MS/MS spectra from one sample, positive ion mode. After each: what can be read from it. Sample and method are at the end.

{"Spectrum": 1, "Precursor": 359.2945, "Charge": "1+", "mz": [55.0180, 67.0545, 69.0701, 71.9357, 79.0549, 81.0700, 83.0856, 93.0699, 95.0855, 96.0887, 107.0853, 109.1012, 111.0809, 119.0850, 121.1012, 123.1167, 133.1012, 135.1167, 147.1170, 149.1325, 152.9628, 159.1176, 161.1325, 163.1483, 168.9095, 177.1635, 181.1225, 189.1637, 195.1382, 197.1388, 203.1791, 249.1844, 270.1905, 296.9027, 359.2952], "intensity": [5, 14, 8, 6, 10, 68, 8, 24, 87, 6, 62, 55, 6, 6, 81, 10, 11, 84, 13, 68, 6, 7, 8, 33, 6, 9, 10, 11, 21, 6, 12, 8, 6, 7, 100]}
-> Level 2: Lithocholic acid | C24H40O3 | [M+H-H2O]+ | CC(CCC(=O)O)C1CCC2C3CCC4CC(O)CCC4(C)C3CCC12C. Retention time: 396 s.
Annotated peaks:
  67.0545 C5H7+
  69.0701 C5H9+
  79.0549 C6H7+
  81.0700 C6H9+
  83.0856 C6H11+
  93.0699 C7H9+
  95.0855 C7H11+
  107.0853 C8H11+
  109.1012 C8H13+
  119.0850 C9H11+
  121.1012 C9H13+
  123.1167 C9H15+
  133.1012 C10H13+
  135.1167 C10H15+
  147.1170 C11H15+
  149.1325 C11H17+
  159.1176 C12H15+
  161.1325 C12H17+ (loss of C12H22O2)
  163.1483 C12H19+ (loss of C12H20O2)
  177.1635 C13H21+ (loss of C11H18O2)
  181.1225 C11H17O2+ (loss of C13H22)
  189.1637 C14H21+ (loss of C10H18O2)
  195.1382 C12H19O2+ (loss of C12H20)
  203.1791 C15H23+ (loss of C9H16O2)
  249.1844 C16H25O2+ (loss of C8H14)
  359.2952 C24H39O2+ (precursor)

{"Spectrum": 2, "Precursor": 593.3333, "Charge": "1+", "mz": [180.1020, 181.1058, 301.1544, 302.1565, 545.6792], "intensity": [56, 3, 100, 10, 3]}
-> C33H45N4O6+; most likely C33H44N4O6 as [M+H]+. No structure assigned. Estimated probability 0.99. Retention time: 397 s.
Possible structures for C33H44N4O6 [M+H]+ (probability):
  0.30 Urobilinogen, CCC1=C(C)C(Cc2[nH]c(Cc3[nH]c(CC4NC(=O)C(C)=C4CC)c(C)c3CCC(=O)O)c(CCC(=O)O)c2C)NC1=O
  0.70 other
Annotated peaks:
  180.1020 C10H14NO2+
  301.1544 C17H21N2O3+

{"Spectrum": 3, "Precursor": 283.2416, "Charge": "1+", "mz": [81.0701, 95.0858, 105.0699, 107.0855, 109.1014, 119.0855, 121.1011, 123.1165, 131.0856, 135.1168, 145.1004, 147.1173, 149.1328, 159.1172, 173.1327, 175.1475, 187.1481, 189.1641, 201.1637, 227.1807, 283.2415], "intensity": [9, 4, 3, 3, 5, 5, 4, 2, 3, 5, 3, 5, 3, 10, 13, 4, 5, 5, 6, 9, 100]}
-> Ion formula C21H31+; adduct and structure open. Estimated probability 0.95. Retention time: 397 s.
Possible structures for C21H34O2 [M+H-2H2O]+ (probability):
  0.16 C=CC1CCC2C3C(O)CC4CC(O)CCC4(C)C3CCC12C
  0.09 C=CC1CCC2C3CCC4CC(O)CCC4(C)C3CC(O)C12C
  0.75 other
Annotated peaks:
  81.0701 C6H9+
  95.0858 C7H11+ (loss of C14H20)
  105.0699 C8H9+ (loss of C13H22)
  107.0855 C8H11+ (loss of C13H20)
  109.1014 C8H13+ (loss of C13H18)
  119.0855 C9H11+ (loss of C12H20)
  121.1011 C9H13+ (loss of C12H18)
  123.1165 C9H15+ (loss of C12H16)
  131.0856 C10H11+ (loss of C11H20)
  135.1168 C10H15+ (loss of C11H16)
  145.1004 C11H13+ (loss of C10H18)
  147.1173 C11H15+ (loss of C10H16)
  149.1328 C11H17+ (loss of C10H14)
  159.1172 C12H15+ (loss of C9H16)
  173.1327 C13H17+ (loss of C8H14)
  175.1475 C13H19+ (loss of C8H12)
  187.1481 C14H19+ (loss of C7H12)
  189.1641 C14H21+ (loss of C7H10)
  201.1637 C15H21+ (loss of C6H10)
  283.2415 C21H31+ (precursor)

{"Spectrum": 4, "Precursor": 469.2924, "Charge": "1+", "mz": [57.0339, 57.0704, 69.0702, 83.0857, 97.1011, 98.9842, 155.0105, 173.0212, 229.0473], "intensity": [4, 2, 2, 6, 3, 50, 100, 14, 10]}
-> Lipid LPG O-16:1 (C22H45O8P, [M+H]+); chains and positions are not fixed. Estimated probability 0.93. Retention time: 402 s.
Annotated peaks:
  83.0857 C6H11+
  98.9842 H4O4P+
  155.0105 C3H8O5P+
  173.0212 C3H10O6P+
  229.0473 C6H14O7P+

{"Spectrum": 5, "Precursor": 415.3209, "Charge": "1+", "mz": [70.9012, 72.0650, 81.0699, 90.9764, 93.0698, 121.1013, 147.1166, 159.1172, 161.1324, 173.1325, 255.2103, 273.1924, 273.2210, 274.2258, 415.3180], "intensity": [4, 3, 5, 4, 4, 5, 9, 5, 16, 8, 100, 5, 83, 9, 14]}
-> Ion formula C27H43O3+; adduct and structure open. Estimated probability 1.00. Retention time: 409 s.
Annotated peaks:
  81.0699 C6H9+
  93.0698 C7H9+
  121.1013 C9H13+
  147.1166 C11H15+
  159.1172 C12H15+
  161.1324 C12H17+
  173.1325 C13H17+
  255.2103 C19H27+ (loss of C8H16O3)
  273.2210 C19H29O+ (loss of C8H14O2)
  415.3180 C27H43O3+ (precursor)

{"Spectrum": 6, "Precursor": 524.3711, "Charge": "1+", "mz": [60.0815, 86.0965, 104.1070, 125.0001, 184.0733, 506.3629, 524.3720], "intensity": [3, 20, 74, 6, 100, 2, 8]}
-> [M+H]+ of LPC 18:0, C26H54NO7P (rule-based lipid annotation). The spectrum gives chain length, not branching or attachment site. Retention time: 413 s.
Annotated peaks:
  86.0965 C5H12N+
  104.1070 C5H14NO+
  125.0001 C2H6O4P+
  184.0733 C5H15NO4P+
  524.3720 C26H55NO7P+ (precursor)

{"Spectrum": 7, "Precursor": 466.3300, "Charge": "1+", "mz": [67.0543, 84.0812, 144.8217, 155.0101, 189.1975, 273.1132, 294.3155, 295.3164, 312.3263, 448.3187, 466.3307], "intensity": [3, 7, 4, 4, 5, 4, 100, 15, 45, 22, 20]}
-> C23H49NO6P+; most likely C23H48NO6P as [M+H]+. No structure assigned. Estimated probability 0.96. Retention time: 422 s.
Possible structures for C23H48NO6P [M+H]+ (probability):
  0.09 CCCCCCCCC=CCCCCCCCCNCCOP(=O)(O)OCC(O)CO (in silico)
  0.91 other
Annotated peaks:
  84.0812 C5H10N+
  155.0101 C3H8O5P+
  294.3155 C20H40N+ (loss of C3H9O6P)
  312.3263 C20H42NO+ (loss of C3H7O5P)
  448.3187 C23H47NO5P+ (loss of H2O)
  466.3307 C23H49NO6P+ (precursor)

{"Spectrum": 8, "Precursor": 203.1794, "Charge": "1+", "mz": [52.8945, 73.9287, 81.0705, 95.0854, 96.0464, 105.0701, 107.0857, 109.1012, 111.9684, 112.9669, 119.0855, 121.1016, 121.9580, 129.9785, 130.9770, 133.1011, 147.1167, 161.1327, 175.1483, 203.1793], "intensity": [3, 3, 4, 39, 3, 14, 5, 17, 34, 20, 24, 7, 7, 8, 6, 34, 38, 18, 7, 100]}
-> Ion formula C15H23+; adduct and structure open. Estimated probability 1.00. Retention time: 425 s.
Annotated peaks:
  81.0705 C6H9+ (loss of C9H14)
  95.0854 C7H11+ (loss of C8H12)
  105.0701 C8H9+ (loss of C7H14)
  107.0857 C8H11+ (loss of C7H12)
  109.1012 C8H13+ (loss of C7H10)
  119.0855 C9H11+ (loss of C6H12)
  121.1016 C9H13+ (loss of C6H10)
  133.1011 C10H13+ (loss of C5H10)
  147.1167 C11H15+ (loss of C4H8)
  161.1327 C12H17+ (loss of C3H6)
  175.1483 C13H19+ (loss of C2H4)
  203.1793 C15H23+ (precursor)

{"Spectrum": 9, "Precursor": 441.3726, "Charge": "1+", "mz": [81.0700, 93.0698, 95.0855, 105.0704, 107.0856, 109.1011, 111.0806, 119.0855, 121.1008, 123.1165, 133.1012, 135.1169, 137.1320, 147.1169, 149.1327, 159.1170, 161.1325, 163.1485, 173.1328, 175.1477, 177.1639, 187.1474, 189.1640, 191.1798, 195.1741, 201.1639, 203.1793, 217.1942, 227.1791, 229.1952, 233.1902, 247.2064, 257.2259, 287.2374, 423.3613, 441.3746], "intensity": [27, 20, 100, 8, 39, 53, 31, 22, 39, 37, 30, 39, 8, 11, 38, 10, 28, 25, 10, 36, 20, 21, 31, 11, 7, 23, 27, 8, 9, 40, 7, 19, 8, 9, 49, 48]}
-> C30H49O2+; most likely C30H48O2 as [M+H]+. No structure assigned. Estimated probability 0.82. Retention time: 426 s.
Possible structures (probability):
  0.29 Soyaspongenol C, CC1(C)C=CC2(C)CCC3(C)C(=CCC4C5(C)CCC(O)C(C)(CO)C5CCC43C)C2C1 as [M+H]+
  0.08 soyasapogenol B, CC1(C)CC(O)C2(C)CCC3(C)C(=CCC4C5(C)CCC(O)C(C)(CO)C5CCC43C)C2C1 as [M+H-H2O]+
  0.03 CC1C(=O)CCC2C1(C)CCC1C2(C)CCC2(C)C3CC(C)(CO)CCC3(CO)CCC12C as [M+H-H2O]+
  0.60 other
Annotated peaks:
  81.0700 C6H9+
  93.0698 C7H9+
  95.0855 C7H11+
  105.0704 C8H9+
  107.0856 C8H11+
  109.1011 C8H13+
  111.0806 C7H11O+
  119.0855 C9H11+
  121.1008 C9H13+
  123.1165 C9H15+
  133.1012 C10H13+
  135.1169 C10H15+
  137.1320 C10H17+
  147.1169 C11H15+
  149.1327 C11H17+
  159.1170 C12H15+
  161.1325 C12H17+
  163.1485 C12H19+
  173.1328 C13H17+
  175.1477 C13H19+
  177.1639 C13H21+
  187.1474 C14H19+
  189.1640 C14H21+
  191.1798 C14H23+
  195.1741 C13H23O+
  201.1639 C15H21+
  203.1793 C15H23+
  217.1942 C16H25+
  227.1791 C17H23+
  229.1952 C17H25+
  233.1902 C16H25O+
  247.2064 C17H27O+ (loss of C13H22O)
  257.2259 C19H29+ (loss of C11H20O2)
  287.2374 C20H31O+ (loss of C10H18O)
  423.3613 C30H47O+ (loss of H2O)
  441.3746 C30H49O2+ (precursor)

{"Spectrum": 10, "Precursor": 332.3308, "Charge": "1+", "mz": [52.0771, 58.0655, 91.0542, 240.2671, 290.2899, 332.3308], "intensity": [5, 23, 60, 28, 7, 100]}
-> [M]+ of C23H42N: Benzyl-dimethyl-tetradecylammonium, CCCCCCCCCCCCCC[N+](C)(C)Cc1ccccc1, or an isomer much like it. Class: Benzene and substituted derivatives. Estimated probability 0.96. Retention time: 426 s.
Possible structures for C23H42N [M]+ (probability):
  0.96 Benzyl-dimethyl-tetradecylammonium, CCCCCCCCCCCCCC[N+](C)(C)Cc1ccccc1
  0.04 other
Annotated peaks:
  58.0655 C3H8N+
  91.0542 C7H7+
  332.3308 C23H42N+ (precursor)

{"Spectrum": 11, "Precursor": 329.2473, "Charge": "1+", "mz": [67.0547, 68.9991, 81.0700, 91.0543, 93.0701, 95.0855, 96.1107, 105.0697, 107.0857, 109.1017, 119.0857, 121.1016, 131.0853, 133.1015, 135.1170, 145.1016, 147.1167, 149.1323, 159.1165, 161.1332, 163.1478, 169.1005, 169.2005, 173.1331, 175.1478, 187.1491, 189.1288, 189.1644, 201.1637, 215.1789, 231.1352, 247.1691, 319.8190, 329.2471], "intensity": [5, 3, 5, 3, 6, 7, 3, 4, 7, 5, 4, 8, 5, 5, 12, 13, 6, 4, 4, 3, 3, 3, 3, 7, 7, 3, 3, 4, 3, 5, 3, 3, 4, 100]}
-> Ion formula C22H33O2+; adduct and structure open. Estimated probability 1.00. Retention time: 464 s.
Annotated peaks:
  67.0547 C5H7+
  81.0700 C6H9+
  91.0543 C7H7+
  93.0701 C7H9+
  95.0855 C7H11+
  105.0697 C8H9+
  107.0857 C8H11+
  109.1017 C8H13+
  119.0857 C9H11+
  121.1016 C9H13+
  131.0853 C10H11+ (loss of C12H22O2)
  133.1015 C10H13+ (loss of C12H20O2)
  135.1170 C10H15+ (loss of C12H18O2)
  145.1016 C11H13+ (loss of C11H20O2)
  147.1167 C11H15+ (loss of C11H18O2)
  149.1323 C11H17+ (loss of C11H16O2)
  159.1165 C12H15+ (loss of C10H18O2)
  161.1332 C12H17+ (loss of C10H16O2)
  163.1478 C12H19+ (loss of C10H14O2)
  169.1005 C13H13+ (loss of C9H20O2)
  173.1331 C13H17+ (loss of C9H16O2)
  175.1478 C13H19+ (loss of C9H14O2)
  187.1491 C14H19+ (loss of C8H14O2)
  189.1644 C14H21+ (loss of C8H12O2)
  201.1637 C15H21+ (loss of C7H12O2)
  215.1789 C16H23+ (loss of C6H10O2)
  247.1691 C16H23O2+ (loss of C6H10)
  329.2471 C22H33O2+ (precursor)

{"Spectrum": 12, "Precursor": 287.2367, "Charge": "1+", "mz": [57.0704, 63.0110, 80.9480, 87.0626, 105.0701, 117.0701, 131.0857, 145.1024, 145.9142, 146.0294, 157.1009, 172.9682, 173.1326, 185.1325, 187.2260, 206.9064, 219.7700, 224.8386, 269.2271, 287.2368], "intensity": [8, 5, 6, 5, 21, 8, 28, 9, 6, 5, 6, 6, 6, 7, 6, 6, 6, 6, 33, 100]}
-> Ion formula C20H31O+; adduct and structure open. Estimated probability 1.00. Retention time: 469 s.
Annotated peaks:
  57.0704 C4H9+
  105.0701 C8H9+ (loss of C12H22O)
  117.0701 C9H9+ (loss of C11H22O)
  131.0857 C10H11+ (loss of C10H20O)
  157.1009 C12H13+ (loss of C8H18O)
  173.1326 C13H17+ (loss of C7H14O)
  185.1325 C14H17+ (loss of C6H14O)
  269.2271 C20H29+ (loss of H2O)
  287.2368 C20H31O+ (precursor)

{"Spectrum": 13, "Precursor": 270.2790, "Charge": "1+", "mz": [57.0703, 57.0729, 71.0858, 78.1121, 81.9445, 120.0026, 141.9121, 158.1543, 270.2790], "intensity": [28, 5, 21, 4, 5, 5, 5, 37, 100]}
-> C17H36NO+; most likely C17H35NO as [M+H]+. No structure assigned. Estimated probability 0.96. Retention time: 471 s.
Possible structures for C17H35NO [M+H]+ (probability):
  0.28 N,N-bis(2-ethylhexyl)formamide, CCCCC(CC)CN(C=O)CC(CC)CCCC
  0.06 N,N-dioctylformamide, CCCCCCCCN(C=O)CCCCCCCC
  0.04 N-octylnonanamide, CCCCCCCCNC(=O)CCCCCCCC
  0.62 other
Annotated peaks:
  57.0703 C4H9+
  71.0858 C5H11+ (loss of C12H25NO)
  158.1543 C9H20NO+ (loss of C8H16)
  270.2790 C17H36NO+ (precursor)

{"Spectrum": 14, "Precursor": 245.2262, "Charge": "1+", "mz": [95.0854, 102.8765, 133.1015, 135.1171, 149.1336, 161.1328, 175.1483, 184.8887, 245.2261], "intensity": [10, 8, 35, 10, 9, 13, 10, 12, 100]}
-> Ion formula C18H29+; adduct and structure open. Estimated probability 0.93. Retention time: 474 s.
Annotated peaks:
  95.0854 C7H11+ (loss of C11H18)
  133.1015 C10H13+ (loss of C8H16)
  135.1171 C10H15+ (loss of C8H14)
  161.1328 C12H17+ (loss of C6H12)
  175.1483 C13H19+ (loss of C5H10)
  245.2261 C18H29+ (precursor)

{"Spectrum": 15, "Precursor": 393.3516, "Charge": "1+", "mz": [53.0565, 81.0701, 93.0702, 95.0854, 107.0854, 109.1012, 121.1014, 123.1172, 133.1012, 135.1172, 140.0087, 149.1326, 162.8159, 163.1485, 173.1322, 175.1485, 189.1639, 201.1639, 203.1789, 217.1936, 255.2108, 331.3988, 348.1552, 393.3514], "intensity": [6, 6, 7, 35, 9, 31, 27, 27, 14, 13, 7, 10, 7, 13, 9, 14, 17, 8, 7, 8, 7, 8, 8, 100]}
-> Ion formula C29H45+; adduct and structure open. Estimated probability 0.99. Retention time: 475 s.
Annotated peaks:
  81.0701 C6H9+
  93.0702 C7H9+
  95.0854 C7H11+
  107.0854 C8H11+
  109.1012 C8H13+
  121.1014 C9H13+
  123.1172 C9H15+
  133.1012 C10H13+
  135.1172 C10H15+
  149.1326 C11H17+
  163.1485 C12H19+
  173.1322 C13H17+
  175.1485 C13H19+
  189.1639 C14H21+
  201.1639 C15H21+ (loss of C14H24)
  203.1789 C15H23+ (loss of C14H22)
  255.2108 C19H27+ (loss of C10H18)
  393.3514 C29H45+ (precursor)

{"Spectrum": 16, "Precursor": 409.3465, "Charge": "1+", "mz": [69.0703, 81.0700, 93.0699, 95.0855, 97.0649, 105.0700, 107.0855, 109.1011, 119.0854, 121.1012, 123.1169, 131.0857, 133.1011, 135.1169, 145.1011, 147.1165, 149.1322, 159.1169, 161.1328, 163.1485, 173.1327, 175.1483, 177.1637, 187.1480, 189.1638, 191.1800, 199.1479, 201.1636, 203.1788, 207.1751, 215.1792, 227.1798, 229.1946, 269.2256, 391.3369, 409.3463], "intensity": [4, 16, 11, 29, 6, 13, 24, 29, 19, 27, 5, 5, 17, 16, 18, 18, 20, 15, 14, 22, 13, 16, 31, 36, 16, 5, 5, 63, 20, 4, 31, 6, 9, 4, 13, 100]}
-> Ion formula C29H45O+; adduct and structure open. Estimated probability 1.00. Retention time: 483 s.
Annotated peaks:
  69.0703 C5H9+
  81.0700 C6H9+
  93.0699 C7H9+
  95.0855 C7H11+
  97.0649 C6H9O+
  105.0700 C8H9+
  107.0855 C8H11+
  109.1011 C8H13+
  119.0854 C9H11+
  121.1012 C9H13+
  123.1169 C9H15+
  131.0857 C10H11+
  133.1011 C10H13+
  135.1169 C10H15+
  145.1011 C11H13+
  147.1165 C11H15+
  149.1322 C11H17+
  159.1169 C12H15+
  161.1328 C12H17+
  163.1485 C12H19+
  173.1327 C13H17+
  175.1483 C13H19+
  177.1637 C13H21+
  187.1480 C14H19+
  189.1638 C14H21+
  191.1800 C14H23+
  199.1479 C15H19+
  201.1636 C15H21+
  203.1788 C15H23+
  207.1751 C14H23O+
  215.1792 C16H23+ (loss of C13H22O)
  227.1798 C17H23+ (loss of C12H22O)
  229.1946 C17H25+ (loss of C12H20O)
  269.2256 C20H29+ (loss of C9H16O)
  391.3369 C29H43+ (loss of H2O)
  409.3463 C29H45O+ (precursor)

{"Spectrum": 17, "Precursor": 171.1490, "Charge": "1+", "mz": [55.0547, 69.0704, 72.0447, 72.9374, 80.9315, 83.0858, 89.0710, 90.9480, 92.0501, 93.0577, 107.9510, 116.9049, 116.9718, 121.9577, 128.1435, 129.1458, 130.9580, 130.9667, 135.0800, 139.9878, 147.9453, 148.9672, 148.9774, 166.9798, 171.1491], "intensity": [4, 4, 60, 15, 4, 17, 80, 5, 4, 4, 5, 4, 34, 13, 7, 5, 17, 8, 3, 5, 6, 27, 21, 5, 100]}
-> C9H19N2O+; most likely C9H18N2O as [M+H]+. No structure assigned. Estimated probability 0.96. Retention time: 520 s.
Possible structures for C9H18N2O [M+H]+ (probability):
  0.31 3-Cyclohexyl-1,1-dimethylurea, CN(C)C(=O)NC1CCCCC1
  0.69 other
Annotated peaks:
  55.0547 C4H7+ (loss of C5H12N2O)
  69.0704 C5H9+ (loss of C4H10N2O)
  72.0447 C3H6NO+ (loss of C6H13N)
  83.0858 C6H11+ (loss of C3H8N2O)
  89.0710 C3H9N2O+ (loss of C6H10)
  92.0501 C6H6N+ (loss of C3H13NO)
  128.1435 C8H18N+ (loss of HNCO)
  171.1491 C9H19N2O+ (precursor)

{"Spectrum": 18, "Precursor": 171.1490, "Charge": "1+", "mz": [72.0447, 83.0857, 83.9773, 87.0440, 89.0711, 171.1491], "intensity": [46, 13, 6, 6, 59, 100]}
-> C9H19N2O+; most likely C9H18N2O as [M+H]+. No structure assigned. Estimated probability 0.93. Retention time: 643 s.
Possible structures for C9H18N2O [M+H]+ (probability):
  0.35 3-Cyclohexyl-1,1-dimethylurea, CN(C)C(=O)NC1CCCCC1
  0.04 3-(cyclohexylamino)propanamide, NC(=O)CCNC1CCCCC1
  0.61 other
Annotated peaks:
  72.0447 C3H6NO+ (loss of C6H13N)
  83.0857 C6H11+ (loss of C3H8N2O)
  89.0711 C3H9N2O+ (loss of C6H10)
  171.1491 C9H19N2O+ (precursor)

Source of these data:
Source: Rattus
Mass spectrometer: Q Exactive
Preparation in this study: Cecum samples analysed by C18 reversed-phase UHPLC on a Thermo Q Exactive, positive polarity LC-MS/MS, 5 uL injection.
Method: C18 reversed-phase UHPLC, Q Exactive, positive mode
Material: cecum
Dataset: SEED - Rat Cecum
